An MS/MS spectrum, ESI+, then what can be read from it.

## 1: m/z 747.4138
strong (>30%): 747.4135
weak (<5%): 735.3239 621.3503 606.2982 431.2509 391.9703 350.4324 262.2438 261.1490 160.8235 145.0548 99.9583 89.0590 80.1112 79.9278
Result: Unassigned. RT 493 s.

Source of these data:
Source given for the study: environmental samples
Acquired on: LTQ Orbitrap Elite
Latitude and longitude as deposited: 32.63 N, 117.14 W
Method: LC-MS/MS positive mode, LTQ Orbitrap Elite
Extract: PPL solid-phase extraction
Setting: surf zone
Material: seawater or river water
Study: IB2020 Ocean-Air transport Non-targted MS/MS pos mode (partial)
